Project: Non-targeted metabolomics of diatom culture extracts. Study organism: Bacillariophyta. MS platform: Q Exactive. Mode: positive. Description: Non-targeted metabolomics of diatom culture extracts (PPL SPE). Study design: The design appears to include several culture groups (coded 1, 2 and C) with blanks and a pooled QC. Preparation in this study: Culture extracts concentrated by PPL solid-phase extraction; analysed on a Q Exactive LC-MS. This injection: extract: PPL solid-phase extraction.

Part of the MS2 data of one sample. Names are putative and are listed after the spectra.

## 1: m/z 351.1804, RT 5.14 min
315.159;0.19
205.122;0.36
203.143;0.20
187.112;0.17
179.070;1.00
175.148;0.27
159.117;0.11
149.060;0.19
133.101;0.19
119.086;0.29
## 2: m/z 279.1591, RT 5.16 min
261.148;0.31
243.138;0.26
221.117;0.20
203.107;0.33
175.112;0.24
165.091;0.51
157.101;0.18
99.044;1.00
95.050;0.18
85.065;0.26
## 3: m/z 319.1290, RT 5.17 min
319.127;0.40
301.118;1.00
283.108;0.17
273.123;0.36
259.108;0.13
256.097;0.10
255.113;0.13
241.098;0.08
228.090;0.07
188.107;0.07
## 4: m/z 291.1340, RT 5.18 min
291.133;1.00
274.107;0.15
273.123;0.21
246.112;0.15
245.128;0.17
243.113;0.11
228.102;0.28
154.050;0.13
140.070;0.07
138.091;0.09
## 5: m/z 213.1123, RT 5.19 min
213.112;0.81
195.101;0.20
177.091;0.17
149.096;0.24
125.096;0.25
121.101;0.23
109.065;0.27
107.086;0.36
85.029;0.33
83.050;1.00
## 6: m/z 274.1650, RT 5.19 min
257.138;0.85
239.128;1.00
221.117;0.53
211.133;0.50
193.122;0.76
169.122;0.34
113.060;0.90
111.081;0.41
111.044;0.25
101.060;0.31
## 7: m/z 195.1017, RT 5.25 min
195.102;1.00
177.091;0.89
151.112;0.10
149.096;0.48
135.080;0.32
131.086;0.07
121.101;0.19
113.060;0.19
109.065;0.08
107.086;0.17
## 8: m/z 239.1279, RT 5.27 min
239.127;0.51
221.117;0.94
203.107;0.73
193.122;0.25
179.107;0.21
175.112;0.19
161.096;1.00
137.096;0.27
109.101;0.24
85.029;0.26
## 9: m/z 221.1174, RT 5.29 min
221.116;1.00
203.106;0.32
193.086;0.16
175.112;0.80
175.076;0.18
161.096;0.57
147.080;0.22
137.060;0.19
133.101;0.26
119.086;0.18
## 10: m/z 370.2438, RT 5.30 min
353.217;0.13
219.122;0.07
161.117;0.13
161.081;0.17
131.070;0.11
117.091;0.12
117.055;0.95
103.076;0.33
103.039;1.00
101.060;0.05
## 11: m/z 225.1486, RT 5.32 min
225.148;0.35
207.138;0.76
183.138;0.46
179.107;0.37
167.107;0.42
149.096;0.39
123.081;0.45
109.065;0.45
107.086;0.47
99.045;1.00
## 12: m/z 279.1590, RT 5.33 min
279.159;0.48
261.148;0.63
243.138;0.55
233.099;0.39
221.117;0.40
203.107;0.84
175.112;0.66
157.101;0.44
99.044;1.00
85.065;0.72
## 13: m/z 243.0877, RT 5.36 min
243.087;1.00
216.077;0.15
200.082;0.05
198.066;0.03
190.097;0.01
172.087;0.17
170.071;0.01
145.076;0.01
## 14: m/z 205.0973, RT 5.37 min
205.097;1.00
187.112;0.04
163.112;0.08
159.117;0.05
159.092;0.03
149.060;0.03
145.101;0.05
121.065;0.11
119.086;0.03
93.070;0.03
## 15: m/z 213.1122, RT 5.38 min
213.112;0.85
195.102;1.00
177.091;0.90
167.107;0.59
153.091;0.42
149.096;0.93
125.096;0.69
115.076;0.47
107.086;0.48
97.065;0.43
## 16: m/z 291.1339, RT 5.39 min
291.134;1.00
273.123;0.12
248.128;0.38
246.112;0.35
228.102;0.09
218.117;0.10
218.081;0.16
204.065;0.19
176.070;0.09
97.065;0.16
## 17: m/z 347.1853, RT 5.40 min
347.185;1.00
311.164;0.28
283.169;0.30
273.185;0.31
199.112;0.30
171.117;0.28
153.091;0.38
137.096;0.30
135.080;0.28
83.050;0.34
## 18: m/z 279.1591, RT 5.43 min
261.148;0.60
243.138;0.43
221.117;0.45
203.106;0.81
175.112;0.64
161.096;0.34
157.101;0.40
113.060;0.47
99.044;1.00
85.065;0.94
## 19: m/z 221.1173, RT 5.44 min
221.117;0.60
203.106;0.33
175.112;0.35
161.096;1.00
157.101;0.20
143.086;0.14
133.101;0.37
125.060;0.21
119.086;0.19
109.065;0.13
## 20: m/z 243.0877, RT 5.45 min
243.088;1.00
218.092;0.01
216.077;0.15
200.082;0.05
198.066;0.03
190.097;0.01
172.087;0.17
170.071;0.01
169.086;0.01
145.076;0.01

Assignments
1 (351.1804): C19H27O6+; most likely C19H26O6 as [M+H]+. No structure assigned.
Peaks:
119.086 C9H11+
149.060 C9H9O2+
159.117 C12H15+
175.148 C13H19+
179.070 C10H11O3+
187.112 C13H15O+
203.143 C14H19O+
205.122 C13H17O2+
315.159 C19H23O4+ (2 H2O lost)
2 (279.1591): Ion formula C16H23O4+; adduct and structure open.
Peaks:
85.065 C5H9O+
95.050 C6H7O+
99.044 C5H7O2+
157.101 C12H13+
165.091 C10H13O2+
175.112 C12H15O+
203.107 C13H15O2+ (C3H8O2 lost)
221.117 C13H17O3+ (C3H6O lost)
243.138 C16H19O2+ (2 H2O lost)
261.148 C16H21O3+ (H2O lost)
3 (319.1290): C16H19N2O5+; most likely C16H18N2O5 as [M+H]+. No structure assigned.
Peaks:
188.107 C12H14NO+
241.098 C14H13N2O2+ (C2H6O3 lost)
255.113 C15H15N2O2+ (CH2O2 + H2O lost)
256.097 C15H14NO3+ (CH5NO2 lost)
259.108 C14H15N2O3+ (C2H4O2 lost)
273.123 C15H17N2O3+ (CH2O2 lost)
283.108 C16H15N2O3+ (2 H2O lost)
301.118 C16H17N2O4+ (H2O lost)
319.127 C16H19N2O5+ precursor
4 (291.1340): C15H19N2O4+; most likely C15H18N2O4 as [M+H]+. No structure assigned.
Peaks:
138.091 C8H12NO+
140.070 C7H10NO2+
154.050 C7H8NO3+
228.102 C14H14NO2+ (CH5NO2 lost)
243.113 C14H15N2O2+ (CH4O2 lost)
245.128 C14H17N2O2+ (CH2O2 lost)
246.112 C14H16NO3+ (CH3NO lost)
273.123 C15H17N2O3+ (H2O lost)
274.107 C15H16NO4+ (NH3 lost)
291.133 C15H19N2O4+ precursor
5 (213.1123): C11H17O4+; most likely C11H16O4 as [M+H]+. No structure assigned.
Peaks:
83.050 C5H7O+
85.029 C4H5O2+
107.086 C8H11+
109.065 C7H9O+
125.096 C8H13O+ (C3H4O3 lost)
177.091 C11H13O2+ (2 H2O lost)
195.101 C11H15O3+ (H2O lost)
213.112 C11H17O4+ precursor
6 (274.1650): Ion formula C13H24NO5+; adduct and structure open.
Peaks:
101.060 C5H9O2+
111.044 C6H7O2+
111.081 C7H11O+
113.060 C6H9O2+
169.122 C10H17O2+
193.122 C12H17O2+ (CH7NO3 lost)
211.133 C12H19O3+ (CH5NO2 lost)
221.117 C13H17O3+ (2 H2O + NH3 lost)
239.128 C13H19O4+ (H2O + NH3 lost)
257.138 C13H21O5+ (NH3 lost)
7 (195.1017): Level 3: related to the [M+H]+ ion of Terrecyclic Acid, C=C1C(=O)CC2C3CCC(C(=O)O)C12CC3(C)C, with -C4H6 (-54.0470 Da). Ion C11H15O3+, neutral C11H14O3. The scaffold is a hypothesis. Co-elutes with 5, which gives this ion as a fragment: possibly formed in the source.
Peaks:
107.086 C8H11+ (C3H4O3 lost)
109.065 C7H9O+ (C4H6O2 lost)
131.086 C10H11+ (CH2O2 + H2O lost)
177.091 C11H13O2+ (H2O lost)
195.102 C11H15O3+ precursor
8 (239.1279): C13H19O4+; most likely C13H18O4 as [M+H]+. No structure assigned.
Peaks:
85.029 C4H5O2+
109.101 C8H13+
137.096 C9H13O+
161.096 C11H13O+ (C2H6O3 lost)
175.112 C12H15O+ (CH2O2 + H2O lost)
179.107 C11H15O2+ (C2H4O2 lost)
193.122 C12H17O2+ (CH2O2 lost)
203.107 C13H15O2+ (2 H2O lost)
221.117 C13H17O3+ (H2O lost)
239.127 C13H19O4+ precursor
9 (221.1174): Ion formula C13H17O3+; adduct and structure open.
Peaks:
119.086 C9H11+
137.060 C8H9O2+ (C5H8O lost)
147.080 C10H11O+ (C3H6O2 lost)
161.096 C11H13O+ (C2H4O2 lost)
175.076 C11H11O2+ (C2H6O lost)
175.112 C12H15O+ (CH2O2 lost)
193.086 C11H13O3+ (C2H4 lost)
221.116 C13H17O3+ precursor
10 (370.2438): C16H36NO8+; most likely C16H32O8 as [M+NH4]+. No structure assigned. Likely class: Carboxylic acids and derivatives.
Peaks:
101.060 C5H9O2+
103.039 C4H7O3+
103.076 C5H11O2+
117.055 C5H9O3+
117.091 C6H13O2+
131.070 C6H11O3+
161.081 C7H13O4+
161.117 C8H17O3+
353.217 C16H33O8+ (NH3 lost)
11 (225.1486): C13H21O3+; most likely C13H20O3 as [M+H]+. No structure assigned.
Peaks:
99.045 C5H7O2+
107.086 C8H11+
109.065 C7H9O+
167.107 C10H15O2+ (C3H6O lost)
179.107 C11H15O2+ (C2H6O lost)
183.138 C11H19O2+ (C2H2O lost)
207.138 C13H19O2+ (H2O lost)
225.148 C13H21O3+ precursor
12 (279.1590): Ion formula C16H23O4+; adduct and structure open.
Peaks:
85.065 C5H9O+
99.044 C5H7O2+
157.101 C12H13+
175.112 C12H15O+
203.107 C13H15O2+ (C3H8O2 lost)
221.117 C13H17O3+ (C3H6O lost)
243.138 C16H19O2+ (2 H2O lost)
261.148 C16H21O3+ (H2O lost)
279.159 C16H23O4+ precursor
13 (243.0877): [M+H]+, C12H10N4O2, c1(=O)[nH]c(=O)[nH]c2nc3cc(C)c(C)cc3nc12, lumichrome [level 2].
Peaks:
172.087 C10H10N3+ (C2HNO2 lost)
198.066 C11H8N3O+ (CH3NO lost)
200.082 C11H10N3O+ (HNCO lost)
216.077 C11H10N3O2+ (HCN lost)
243.087 C12H11N4O2+ precursor
14 (205.0973): Ion formula C11H13N2O2+; adduct and structure open. May be an in-source fragment.
Peaks:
93.070 C7H9+
119.086 C9H11+ (C2H2N2O2 lost)
121.065 C8H9O+ (C3H4N2O lost)
149.060 C9H9O2+ (C2H4N2 lost)
159.092 C10H11N2+ (CH2O2 lost)
205.097 C11H13N2O2+ precursor
15 (213.1122): Ion formula C11H17O4+; adduct and structure open.
Peaks:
97.065 C6H9O+
107.086 C8H11+
115.076 C6H11O2+ (C5H6O2 lost)
125.096 C8H13O+ (C3H4O3 lost)
153.091 C9H13O2+ (C2H4O2 lost)
167.107 C10H15O2+ (CH2O2 lost)
177.091 C11H13O2+ (2 H2O lost)
195.102 C11H15O3+ (H2O lost)
213.112 C11H17O4+ precursor
16 (291.1339): C15H19N2O4+; most likely C15H18N2O4 as [M+H]+. No structure assigned.
Peaks:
97.065 C6H9O+
176.070 C10H10NO2+
204.065 C11H10NO3+ (C4H9NO lost)
218.081 C12H12NO3+ (C3H7NO lost)
218.117 C13H16NO2+ (C2H3NO2 lost)
228.102 C14H14NO2+ (CH5NO2 lost)
246.112 C14H16NO3+ (CH3NO lost)
248.128 C14H18NO3+ (HNCO lost)
273.123 C15H17N2O3+ (H2O lost)
291.134 C15H19N2O4+ precursor
17 (347.1853): Ion formula C20H27O5+; adduct and structure open.
Peaks:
83.050 C5H7O+
137.096 C9H13O+
153.091 C9H13O2+
171.117 C13H15+
199.112 C14H15O+
273.185 C18H25O2+ (C2H2O3 lost)
283.169 C19H23O2+ (CH2O2 + H2O lost)
311.164 C20H23O3+ (2 H2O lost)
347.185 C20H27O5+ precursor
18 (279.1591): Ion formula C16H23O4+; adduct and structure open.
Peaks:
85.065 C5H9O+
99.044 C5H7O2+
113.060 C6H9O2+
157.101 C12H13+
161.096 C11H13O+
175.112 C12H15O+
203.106 C13H15O2+ (C3H8O2 lost)
221.117 C13H17O3+ (C3H6O lost)
243.138 C16H19O2+ (2 H2O lost)
261.148 C16H21O3+ (H2O lost)
19 (221.1173): Ion formula C13H17O3+; adduct and structure open.
Peaks:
109.065 C7H9O+
119.086 C9H11+
125.060 C7H9O2+ (C6H8O lost)
143.086 C11H11+ (C2H6O3 lost)
157.101 C12H13+ (CH2O2 + H2O lost)
161.096 C11H13O+ (C2H4O2 lost)
175.112 C12H15O+ (CH2O2 lost)
203.106 C13H15O2+ (H2O lost)
221.117 C13H17O3+ precursor
20 (243.0877): Level 2: lumichrome | C12H10N4O2 | [M+H]+ | Cc1cc2nc3[nH]c(=O)[nH]c(=O)c3nc2cc1C.
Peaks:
172.087 C10H10N3+ (C2HNO2 lost)
198.066 C11H8N3O+ (CH3NO lost)
200.082 C11H10N3O+ (HNCO lost)
216.077 C11H10N3O2+ (HCN lost)
243.088 C12H11N4O2+ precursor
